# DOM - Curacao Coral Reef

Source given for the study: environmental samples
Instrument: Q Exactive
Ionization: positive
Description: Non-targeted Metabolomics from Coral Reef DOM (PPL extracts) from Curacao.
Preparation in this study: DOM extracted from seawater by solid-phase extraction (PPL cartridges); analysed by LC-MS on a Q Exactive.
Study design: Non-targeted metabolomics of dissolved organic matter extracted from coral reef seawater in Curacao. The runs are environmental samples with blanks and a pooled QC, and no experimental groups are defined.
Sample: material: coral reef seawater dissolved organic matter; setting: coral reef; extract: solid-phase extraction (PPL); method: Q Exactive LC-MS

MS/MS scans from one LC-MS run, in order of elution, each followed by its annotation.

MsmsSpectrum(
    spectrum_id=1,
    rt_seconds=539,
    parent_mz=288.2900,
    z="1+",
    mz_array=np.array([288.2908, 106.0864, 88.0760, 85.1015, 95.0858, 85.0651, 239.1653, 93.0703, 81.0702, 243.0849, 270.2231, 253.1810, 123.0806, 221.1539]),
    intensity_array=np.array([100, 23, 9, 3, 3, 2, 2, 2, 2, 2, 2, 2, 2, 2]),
    assignment=["C17H38NO2+ (precursor)", "", "", "C6H13+", "C7H11+ (loss of C10H27NO2)", "C5H9O+", "", "C7H9+ (loss of C10H29NO2)", "C6H9+", "", "", "", "", ""]
)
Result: The ion is C17H38NO2+. Estimated probability 1.00.

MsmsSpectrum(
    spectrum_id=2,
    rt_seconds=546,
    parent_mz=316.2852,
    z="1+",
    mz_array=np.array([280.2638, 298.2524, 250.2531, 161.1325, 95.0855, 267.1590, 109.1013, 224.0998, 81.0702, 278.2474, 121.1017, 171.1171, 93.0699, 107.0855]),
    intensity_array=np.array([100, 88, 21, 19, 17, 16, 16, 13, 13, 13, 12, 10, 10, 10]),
    assignment=["C18H34NO+ (loss of 2 H2O)", "", "C17H32N+ (loss of CH6O3)", "C12H17+ (loss of C6H21NO3)", "C7H11+", "", "C8H13+", "", "C6H9+", "", "C9H13+ (loss of C9H25NO3)", "", "C7H9+", "C8H11+"]
)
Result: The ion is C18H38NO3+. Class: Fatty Acyls. Estimated probability 0.95.

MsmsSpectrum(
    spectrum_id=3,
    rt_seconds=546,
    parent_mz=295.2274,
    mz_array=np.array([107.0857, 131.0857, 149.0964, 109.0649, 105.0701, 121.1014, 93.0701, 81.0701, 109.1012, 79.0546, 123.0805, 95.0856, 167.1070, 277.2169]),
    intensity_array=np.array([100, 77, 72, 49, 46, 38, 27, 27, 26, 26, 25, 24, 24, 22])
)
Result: Unassigned.

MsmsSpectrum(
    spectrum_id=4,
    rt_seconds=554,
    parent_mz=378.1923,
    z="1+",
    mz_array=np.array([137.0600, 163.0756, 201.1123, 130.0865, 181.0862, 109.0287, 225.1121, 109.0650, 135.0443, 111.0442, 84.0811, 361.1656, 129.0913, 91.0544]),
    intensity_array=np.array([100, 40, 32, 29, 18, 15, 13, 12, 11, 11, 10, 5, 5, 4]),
    assignment=["C8H9O2+", "C10H11O2+", "C10H17O4+ (loss of C10H11NO2)", "", "C10H13O3+ (loss of C10H15NO3)", "C6H5O2+", "C12H17O4+ (loss of C8H11NO2)", "C7H9O+", "C8H7O2+", "C6H7O2+", "", "C20H25O6+ (loss of NH3)", "C7H13O2+", "C7H7+"]
)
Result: The ion is C20H28NO6+. Class: Organooxygen compounds. Estimated probability 1.00.

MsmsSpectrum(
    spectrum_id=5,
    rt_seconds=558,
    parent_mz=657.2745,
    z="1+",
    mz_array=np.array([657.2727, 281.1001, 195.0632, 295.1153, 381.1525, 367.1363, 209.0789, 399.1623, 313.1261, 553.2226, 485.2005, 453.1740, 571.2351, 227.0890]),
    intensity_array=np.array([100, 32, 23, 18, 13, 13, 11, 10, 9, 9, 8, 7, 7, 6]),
    assignment=["C29H46NaO15+ (precursor)", "C12H18NaO6+", "C8H12NaO4+", "C13H20NaO6+", "C17H26NaO8+", "C16H24NaO8+", "C9H14NaO4+", "C17H28NaO9+", "C13H22NaO7+", "", "C21H34NaO11+ (loss of C8H12O4)", "C20H30NaO10+", "C25H40NaO13+ (loss of C4H6O2)", "C9H16NaO5+"]
)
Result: C29H46NaO15+; most likely C29H46O15 as [M+Na]+. No structure assigned. Class: Carboxylic acids and derivatives. Estimated probability 0.98.

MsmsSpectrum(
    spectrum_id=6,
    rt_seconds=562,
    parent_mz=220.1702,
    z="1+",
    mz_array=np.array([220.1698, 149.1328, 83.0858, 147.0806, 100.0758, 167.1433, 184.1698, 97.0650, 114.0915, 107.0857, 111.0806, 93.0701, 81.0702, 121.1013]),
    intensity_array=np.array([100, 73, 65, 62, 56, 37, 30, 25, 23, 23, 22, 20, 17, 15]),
    assignment=["C14H22NO+ (precursor)", "C11H17+ (loss of C3H5NO)", "C6H11+ (loss of C8H11NO)", "C10H11O+ (loss of C4H11N)", "C5H10NO+ (loss of C9H12)", "C11H19O+ (loss of C3H3N)", "", "C6H9O+ (loss of C8H13N)", "C6H12NO+ (loss of C8H10)", "C8H11+ (loss of C6H11NO)", "C7H11O+ (loss of C7H11N)", "C7H9+ (loss of C7H13NO)", "C6H9+ (loss of C8H13NO)", "C9H13+ (loss of C5H9NO)"]
)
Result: The ion is C14H22NO+. Estimated probability 0.99.

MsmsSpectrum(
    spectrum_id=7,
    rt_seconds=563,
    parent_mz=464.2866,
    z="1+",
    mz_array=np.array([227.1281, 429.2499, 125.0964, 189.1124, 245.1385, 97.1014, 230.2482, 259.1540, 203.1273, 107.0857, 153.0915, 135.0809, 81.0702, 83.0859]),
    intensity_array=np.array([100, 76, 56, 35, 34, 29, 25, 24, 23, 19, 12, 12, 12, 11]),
    assignment=["C12H19O4+", "C22H37O8+ (loss of H2O + NH3)", "C8H13O+", "C9H17O4+", "C12H21O5+", "C7H13+", "C14H32NO+", "C13H23O5+", "C10H19O4+", "C8H11+", "C9H13O2+", "C9H11O+", "C6H9+", "C6H11+"]
)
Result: The ion is C22H42NO9+. Estimated probability 1.00.

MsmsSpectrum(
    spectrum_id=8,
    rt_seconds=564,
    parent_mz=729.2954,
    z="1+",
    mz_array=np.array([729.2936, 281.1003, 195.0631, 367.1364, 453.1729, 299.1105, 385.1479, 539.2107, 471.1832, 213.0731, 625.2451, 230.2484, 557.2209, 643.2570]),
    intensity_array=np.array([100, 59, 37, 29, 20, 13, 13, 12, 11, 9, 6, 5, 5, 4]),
    assignment=["C32H50NaO17+ (precursor)", "C12H18NaO6+", "C8H12NaO4+", "C16H24NaO8+", "C20H30NaO10+", "C12H20NaO7+", "C16H26NaO9+", "C24H36NaO12+ (loss of C8H14O5)", "C20H32NaO11+", "C8H14NaO5+", "", "", "C24H38NaO13+ (loss of C8H12O4)", "C28H44NaO15+ (loss of C4H6O2)"]
)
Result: C32H50NaO17+; most likely C32H50O17 as [M+Na]+. No structure assigned. Class: Carboxylic acids and derivatives. Estimated probability 0.99.
Possible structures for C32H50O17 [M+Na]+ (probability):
- CC(O)CC(=O)OC(C)CC(=O)OC(C)CC(=O)OC(C)CC(=O)OC(C)CC(=O)OC(C)CC(=O)OC(C)CC(=O)OC(C)CC(=O)O (in silico): 0.23
- something else: 0.77

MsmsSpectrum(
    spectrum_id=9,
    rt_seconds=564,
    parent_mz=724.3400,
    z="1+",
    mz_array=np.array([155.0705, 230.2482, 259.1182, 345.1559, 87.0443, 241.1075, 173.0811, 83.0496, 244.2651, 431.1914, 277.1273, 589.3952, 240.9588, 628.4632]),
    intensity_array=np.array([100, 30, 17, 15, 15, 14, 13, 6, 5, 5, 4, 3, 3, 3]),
    assignment=["C8H11O3+", "C14H32NO+", "C12H19O6+", "", "C4H7O2+", "C12H17O5+", "C8H13O4+", "C5H7O+", "", "C20H31O10+", "", "", "", ""]
)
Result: The ion is C32H54NO17+. Class: Carboxylic acids and derivatives. Estimated probability 1.00.

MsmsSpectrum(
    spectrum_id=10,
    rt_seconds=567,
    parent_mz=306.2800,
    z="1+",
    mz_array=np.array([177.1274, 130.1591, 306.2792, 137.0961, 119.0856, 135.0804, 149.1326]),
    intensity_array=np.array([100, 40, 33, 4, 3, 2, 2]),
    assignment=["C12H17O+ (loss of C8H19N)", "C8H20N+ (loss of C12H16O)", "C20H36NO+ (precursor)", "", "", "", ""]
)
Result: C20H36NO+; most likely C20H35NO as [M+H]+. No structure assigned. Class: Benzene and substituted derivatives. Estimated probability 0.78.
Possible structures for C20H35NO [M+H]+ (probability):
- 2-tert-butyl-6-[(dibutylamino)methyl]-4-methylphenol, CCCCN(CCCC)Cc1cc(C)cc(C(C)(C)C)c1O: 0.34
- 2-tert-butyl-4-[(dibutylamino)methyl]-6-methylphenol, CCCCN(CCCC)Cc1cc(C)c(O)c(C(C)(C)C)c1: 0.04
- something else: 0.62

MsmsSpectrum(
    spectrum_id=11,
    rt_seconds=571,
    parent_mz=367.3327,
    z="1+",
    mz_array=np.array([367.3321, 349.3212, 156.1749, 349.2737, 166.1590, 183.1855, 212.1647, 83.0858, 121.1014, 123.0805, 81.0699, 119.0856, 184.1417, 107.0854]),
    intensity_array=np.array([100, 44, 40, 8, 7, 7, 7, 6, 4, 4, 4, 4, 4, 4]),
    assignment=["C22H43N2O2+ (precursor)", "C22H41N2O+ (loss of H2O)", "C10H22N+", "", "C11H20N+", "C11H23N2+ (loss of C11H20O2)", "C12H22NO2+ (loss of C10H21N)", "C6H11+", "C9H13+", "C8H11O+", "C6H9+", "C9H11+", "", "C8H11+"]
)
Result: The ion is C22H43N2O2+. Estimated probability 0.99.

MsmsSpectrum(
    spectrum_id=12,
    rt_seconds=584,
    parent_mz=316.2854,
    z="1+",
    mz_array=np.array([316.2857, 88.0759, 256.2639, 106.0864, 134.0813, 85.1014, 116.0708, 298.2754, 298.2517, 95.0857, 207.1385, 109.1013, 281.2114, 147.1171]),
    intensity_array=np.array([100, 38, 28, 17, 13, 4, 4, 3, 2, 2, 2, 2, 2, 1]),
    assignment=["C18H38NO3+ (precursor)", "C4H10NO+", "C16H34NO+ (loss of C2H4O2)", "C4H12NO2+", "C5H12NO3+ (loss of C13H26)", "C6H13+", "C5H10NO2+", "", "", "C7H11+", "", "C8H13+", "", ""]
)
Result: The ion is C18H38NO3+. Estimated probability 1.00.

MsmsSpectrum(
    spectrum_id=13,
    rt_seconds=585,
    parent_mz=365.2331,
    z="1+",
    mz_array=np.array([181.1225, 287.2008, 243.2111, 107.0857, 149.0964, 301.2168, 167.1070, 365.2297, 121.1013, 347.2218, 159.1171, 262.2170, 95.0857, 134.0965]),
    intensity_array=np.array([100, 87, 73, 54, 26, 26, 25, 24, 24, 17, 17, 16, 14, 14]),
    assignment=["C11H17O2+ (loss of C10H16O3)", "C19H27O2+ (loss of C2H6O3)", "C18H27+ (loss of C3H6O5)", "C8H11+", "C10H13O+", "C20H29O2+ (loss of CH2O2 + H2O)", "C10H15O2+ (loss of C11H18O3)", "C21H33O5+ (precursor)", "C9H13+", "C21H31O4+ (loss of H2O)", "C12H15+", "", "C7H11+", ""]
)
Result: The ion is C21H33O5+. Estimated probability 0.99.

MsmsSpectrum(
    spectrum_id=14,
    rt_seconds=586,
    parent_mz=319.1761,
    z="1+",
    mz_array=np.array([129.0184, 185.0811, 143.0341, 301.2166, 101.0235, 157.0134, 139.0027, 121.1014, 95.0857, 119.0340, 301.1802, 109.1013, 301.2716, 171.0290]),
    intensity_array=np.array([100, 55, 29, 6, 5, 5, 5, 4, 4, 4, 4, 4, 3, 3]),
    assignment=["C5H5O4+ (loss of C10H22O3)", "C9H13O4+ (loss of C6H14O3)", "C6H7O4+ (loss of C9H20O3)", "", "C4H5O3+", "C6H5O5+ (loss of C9H22O2)", "", "C9H13+ (loss of C6H14O7)", "", "", "", "", "", ""]
)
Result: C15H27O7+; most likely C15H26O7 as [M+H]+. No structure assigned. Class: Carboxylic acids and derivatives. Estimated probability 0.97.
Possible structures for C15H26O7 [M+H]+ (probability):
- CCCCOC(=O)CC(O)(CC(=O)OCCCC)C(=O)OC (in silico): 0.12
- CCCCOC(=O)CC(O)(CC(=O)OC)C(=O)OCCCC (in silico): 0.07
- CCCCOC(CC(=O)OC)(CC(=O)OCCC)C(=O)OC: 0.03
- something else: 0.78

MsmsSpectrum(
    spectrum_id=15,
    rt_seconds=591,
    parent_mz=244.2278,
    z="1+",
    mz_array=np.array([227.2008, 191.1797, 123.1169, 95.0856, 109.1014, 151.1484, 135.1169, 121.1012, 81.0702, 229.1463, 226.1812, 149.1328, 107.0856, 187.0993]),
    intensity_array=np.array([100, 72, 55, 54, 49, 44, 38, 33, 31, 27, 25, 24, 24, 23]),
    assignment=["C14H27O2+ (loss of NH3)", "C14H23+ (loss of 2 H2O + NH3)", "C9H15+ (loss of C5H15NO2)", "C7H11+ (loss of C7H19NO2)", "C8H13+ (loss of C6H17NO2)", "C11H19+ (loss of C3H11NO2)", "", "C9H13+ (loss of C5H17NO2)", "C6H9+ (loss of C8H21NO2)", "", "", "C11H17+ (loss of C3H13NO2)", "C8H11+ (loss of C6H19NO2)", ""]
)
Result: The ion is C14H30NO2+. Estimated probability 1.00.

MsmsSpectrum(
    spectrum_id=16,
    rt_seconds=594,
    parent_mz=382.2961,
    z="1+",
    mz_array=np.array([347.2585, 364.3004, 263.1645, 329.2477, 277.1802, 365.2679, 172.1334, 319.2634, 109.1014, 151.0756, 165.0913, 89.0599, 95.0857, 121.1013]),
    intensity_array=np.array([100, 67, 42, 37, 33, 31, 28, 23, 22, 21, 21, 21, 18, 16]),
    assignment=["C22H35O3+ (loss of H2O + NH3)", "", "", "C22H33O2+ (loss of 2 H2O + NH3)", "", "C22H37O4+ (loss of NH3)", "C9H18NO2+", "C21H35O2+ (loss of CH5NO2)", "C8H13+", "C9H11O2+", "C10H13O2+", "", "C7H11+", "C9H13+"]
)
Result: The ion is C22H40NO4+. Estimated probability 1.00.

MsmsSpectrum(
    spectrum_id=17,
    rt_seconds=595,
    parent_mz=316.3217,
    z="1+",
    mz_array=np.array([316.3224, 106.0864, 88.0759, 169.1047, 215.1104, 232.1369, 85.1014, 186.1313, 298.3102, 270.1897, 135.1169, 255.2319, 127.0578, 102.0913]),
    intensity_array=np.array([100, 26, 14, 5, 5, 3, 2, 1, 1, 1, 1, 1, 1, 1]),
    assignment=["C19H42NO2+ (precursor)", "", "", "", "", "", "C6H13+", "", "C19H40NO+ (loss of H2O)", "", "", "", "", ""]
)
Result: The ion is C19H42NO2+. Estimated probability 1.00.

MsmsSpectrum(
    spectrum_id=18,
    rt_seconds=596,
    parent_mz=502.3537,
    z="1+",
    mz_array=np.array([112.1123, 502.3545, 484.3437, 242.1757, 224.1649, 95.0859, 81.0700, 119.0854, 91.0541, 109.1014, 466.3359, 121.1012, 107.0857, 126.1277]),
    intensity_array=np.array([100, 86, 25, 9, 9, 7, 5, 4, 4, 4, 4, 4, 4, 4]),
    assignment=["C7H14N+", "C30H48NO5+ (precursor)", "C30H46NO4+ (loss of H2O)", "C13H24NO3+", "C13H22NO2+", "C7H11+", "C6H9+", "C9H11+", "C7H7+", "C8H13+", "", "C9H13+", "", ""]
)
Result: The ion is C30H48NO5+. Estimated probability 0.99.

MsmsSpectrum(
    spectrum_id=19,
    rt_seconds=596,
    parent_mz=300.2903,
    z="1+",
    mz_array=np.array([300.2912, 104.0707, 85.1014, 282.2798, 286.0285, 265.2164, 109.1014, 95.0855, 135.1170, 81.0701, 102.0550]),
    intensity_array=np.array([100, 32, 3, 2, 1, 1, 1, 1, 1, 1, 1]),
    assignment=["C18H38NO2+ (precursor)", "C4H10NO2+ (loss of C14H28)", "C6H13+", "C18H36NO+ (loss of H2O)", "", "", "", "", "", "", ""]
)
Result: C18H38NO2+; most likely C18H37NO2 as [M+H]+. No structure assigned. Estimated probability 0.73.

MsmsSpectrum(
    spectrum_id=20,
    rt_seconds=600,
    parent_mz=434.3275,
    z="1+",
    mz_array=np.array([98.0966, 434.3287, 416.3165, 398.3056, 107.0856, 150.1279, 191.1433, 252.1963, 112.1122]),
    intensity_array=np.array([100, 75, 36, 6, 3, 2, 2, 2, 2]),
    assignment=["C6H12N+", "C26H44NO4+ (precursor)", "C26H42NO3+ (loss of H2O)", "C26H40NO2+ (loss of 2 H2O)", "", "", "", "", ""]
)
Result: The ion is C26H44NO4+. Class: Steroids and steroid derivatives. Estimated probability 1.00.

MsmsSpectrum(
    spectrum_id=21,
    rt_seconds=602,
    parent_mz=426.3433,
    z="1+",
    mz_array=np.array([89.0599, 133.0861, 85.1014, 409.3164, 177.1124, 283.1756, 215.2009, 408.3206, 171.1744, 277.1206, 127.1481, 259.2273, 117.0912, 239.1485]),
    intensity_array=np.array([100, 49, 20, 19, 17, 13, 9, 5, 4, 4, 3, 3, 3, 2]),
    assignment=["C4H9O2+", "C6H13O3+", "C6H13+", "C21H45O7+ (loss of NH3)", "C8H17O4+", "C12H27O7+ (loss of C9H21N)", "C13H27O2+", "", "", "", "", "", "", ""]
)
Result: C21H48NO7+; most likely C21H44O7 as [M+NH4]+. No structure assigned. Class: Organooxygen compounds. Estimated probability 0.98.
Possible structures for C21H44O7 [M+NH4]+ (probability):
- CCCCCCCCCOCCOCCOCCOCCOCCOCCO: 0.49
- something else: 0.51

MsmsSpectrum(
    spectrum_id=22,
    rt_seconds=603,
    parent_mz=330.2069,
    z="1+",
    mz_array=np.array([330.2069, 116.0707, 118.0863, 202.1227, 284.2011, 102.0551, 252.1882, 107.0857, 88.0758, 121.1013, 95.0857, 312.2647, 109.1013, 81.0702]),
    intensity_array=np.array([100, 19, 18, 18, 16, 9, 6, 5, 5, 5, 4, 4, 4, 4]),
    assignment=["C20H28NO3+ (precursor)", "C5H10NO2+", "C5H12NO2+", "C13H16NO+ (loss of C7H12O2)", "C19H26NO+ (loss of CH2O2)", "C4H8NO2+", "C19H24+•", "C8H11+", "C4H10NO+", "C9H13+", "C7H11+", "", "C8H13+", "C6H9+"]
)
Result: The ion is C20H28NO3+. Estimated probability 0.99.

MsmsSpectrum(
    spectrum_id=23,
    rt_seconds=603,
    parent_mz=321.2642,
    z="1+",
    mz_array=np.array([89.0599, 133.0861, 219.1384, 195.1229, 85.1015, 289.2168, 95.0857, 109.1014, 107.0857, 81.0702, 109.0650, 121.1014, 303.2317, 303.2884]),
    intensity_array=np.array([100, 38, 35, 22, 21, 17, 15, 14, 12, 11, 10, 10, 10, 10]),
    assignment=["", "", "", "C8H19O5+ (loss of C9H18)", "C6H13+", "", "C7H11+", "C8H13+", "C8H11+", "C6H9+", "C7H9O+", "C9H13+", "", ""]
)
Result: C17H37O5+; most likely C17H36O5 as [M+H]+. No structure assigned. Class: Organooxygen compounds. Estimated probability 0.96.
Possible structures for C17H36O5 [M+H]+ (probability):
- 2-[2-[2-(2-nonoxyethoxy)ethoxy]ethoxy]ethanol, CCCCCCCCCOCCOCCOCCOCCO: 0.19
- something else: 0.81

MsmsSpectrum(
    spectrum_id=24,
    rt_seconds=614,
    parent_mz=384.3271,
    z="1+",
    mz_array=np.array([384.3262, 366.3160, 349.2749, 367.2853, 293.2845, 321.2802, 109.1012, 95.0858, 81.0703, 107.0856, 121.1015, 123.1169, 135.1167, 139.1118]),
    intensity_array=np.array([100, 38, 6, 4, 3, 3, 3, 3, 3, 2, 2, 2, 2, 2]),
    assignment=["C26H42NO+ (precursor)", "C26H40N+ (loss of H2O)", "", "", "C20H37O+ (loss of C6H5N)", "", "C8H13+", "C7H11+", "C6H9+", "C8H11+", "C9H13+", "C9H15+", "C10H15+", "C9H15O+"]
)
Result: Ion formula probably C26H42NO+. Estimated probability 0.85.
Possible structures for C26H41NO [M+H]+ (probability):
- C=C1CC2(O)CC(C=CC3CCNC3)CCC2(C)C2CCC3(C)CCCC3C12: 0.08
- CC1CC2CC(C=CC3CCNC3)CCC2(C)C2CCC3(C)C(=O)CCC3C12: 0.08
- CC1CC2C3CCC(=O)C3(C)CCC2C2(C)CCC(C=CC3CCNC3)CC12: 0.07
- C=C1CC2C3CCCC3(C)CCC2C2(C)CCC(C=CC3CCNC3)CC12O: 0.06
- something else: 0.71

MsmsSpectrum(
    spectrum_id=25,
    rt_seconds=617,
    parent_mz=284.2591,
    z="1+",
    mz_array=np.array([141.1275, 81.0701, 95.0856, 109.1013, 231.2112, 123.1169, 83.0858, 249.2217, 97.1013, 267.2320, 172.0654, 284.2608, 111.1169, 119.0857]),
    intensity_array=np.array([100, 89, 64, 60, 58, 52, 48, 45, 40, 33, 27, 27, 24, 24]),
    assignment=["C9H17O+ (loss of C8H17NO)", "C6H9+", "C7H11+ (loss of C10H23NO2)", "C8H13+ (loss of C9H21NO2)", "C17H27+ (loss of 2 H2O + NH3)", "C9H15+ (loss of C8H19NO2)", "C6H11+", "C17H29O+ (loss of H2O + NH3)", "C7H13+ (loss of C10H21NO2)", "C17H31O2+ (loss of NH3)", "", "C17H34NO2+ (precursor)", "C8H15+ (loss of C9H19NO2)", "C9H11+ (loss of C8H23NO2)"]
)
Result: The ion is C17H34NO2+. Estimated probability 1.00.

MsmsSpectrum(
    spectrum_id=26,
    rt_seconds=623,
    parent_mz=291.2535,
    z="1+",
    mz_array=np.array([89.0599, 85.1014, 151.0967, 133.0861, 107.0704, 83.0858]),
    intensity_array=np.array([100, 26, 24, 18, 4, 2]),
    assignment=["", "C6H13+", "C6H15O4+ (loss of C10H20)", "", "", ""]
)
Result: The ion is C16H35O4+. Class: Organooxygen compounds. Estimated probability 1.00.

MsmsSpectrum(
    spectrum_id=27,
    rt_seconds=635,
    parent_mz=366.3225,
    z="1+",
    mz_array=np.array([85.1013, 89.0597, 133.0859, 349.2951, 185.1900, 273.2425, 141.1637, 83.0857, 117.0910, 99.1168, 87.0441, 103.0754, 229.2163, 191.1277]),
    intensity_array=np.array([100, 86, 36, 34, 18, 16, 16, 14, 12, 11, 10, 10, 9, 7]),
    assignment=["C6H13+", "", "", "C19H41O5+ (loss of NH3)", "C12H25O+ (loss of C7H19NO4)", "C16H33O3+ (loss of C3H11NO2)", "C10H21+", "C6H11+", "C6H13O2+", "C7H15+", "C4H7O2+", "C5H11O2+", "", "C9H19O4+ (loss of C10H25NO)"]
)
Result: C19H44NO5+; most likely C19H40O5 as [M+NH4]+. No structure assigned. Class: Organooxygen compounds. Estimated probability 0.99.

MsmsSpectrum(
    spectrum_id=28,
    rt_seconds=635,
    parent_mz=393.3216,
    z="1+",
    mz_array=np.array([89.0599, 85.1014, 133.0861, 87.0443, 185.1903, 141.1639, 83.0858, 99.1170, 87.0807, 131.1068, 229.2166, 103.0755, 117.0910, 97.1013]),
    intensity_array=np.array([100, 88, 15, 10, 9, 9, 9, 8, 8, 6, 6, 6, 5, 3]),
    assignment=["", "C6H13+", "", "C4H7O2+", "C12H25O+", "C10H21+", "C6H11+", "C7H15+", "C5H11O+", "C7H15O2+", "C14H29O2+ (loss of C7H16O4)", "C5H11O2+", "C6H13O2+", ""]
)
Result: C21H45O6+; most likely C21H44O6 as [M+H]+. No structure assigned. Class: Organooxygen compounds. Estimated probability 0.99.

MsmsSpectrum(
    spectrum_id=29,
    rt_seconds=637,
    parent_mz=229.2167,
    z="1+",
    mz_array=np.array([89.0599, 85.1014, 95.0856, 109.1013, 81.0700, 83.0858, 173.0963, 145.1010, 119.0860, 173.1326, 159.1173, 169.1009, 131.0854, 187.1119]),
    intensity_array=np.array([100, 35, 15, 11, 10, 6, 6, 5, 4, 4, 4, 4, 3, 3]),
    assignment=["", "C6H13+ (loss of C8H16O2)", "C7H11+ (loss of C7H18O2)", "C8H13+ (loss of C6H16O2)", "C6H9+ (loss of C8H20O2)", "C6H11+ (loss of C8H18O2)", "", "", "", "", "", "", "", ""]
)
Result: C14H29O2+; most likely C14H28O2 as [M+H]+. No structure assigned. Class: Fatty Acyls. Estimated probability 0.98.
Possible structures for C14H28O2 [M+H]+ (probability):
- Decyl butyrate, CCCCCCCCCCOC(=O)CCC: 0.09
- Decyl isobutyrate, CCCCCCCCCCOC(=O)C(C)C: 0.07
- something else: 0.84

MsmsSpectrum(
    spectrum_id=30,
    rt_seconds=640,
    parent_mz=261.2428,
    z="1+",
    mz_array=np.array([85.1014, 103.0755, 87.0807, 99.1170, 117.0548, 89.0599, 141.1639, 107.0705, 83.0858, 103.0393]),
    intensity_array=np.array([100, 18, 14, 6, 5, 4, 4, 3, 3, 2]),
    assignment=["C6H13+ (loss of C9H20O3)", "C5H11O2+ (loss of C10H22O)", "C5H11O+ (loss of C10H22O2)", "C7H15+ (loss of C8H18O3)", "", "", "", "", "", ""]
)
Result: The ion is C15H33O3+. Estimated probability 0.94.
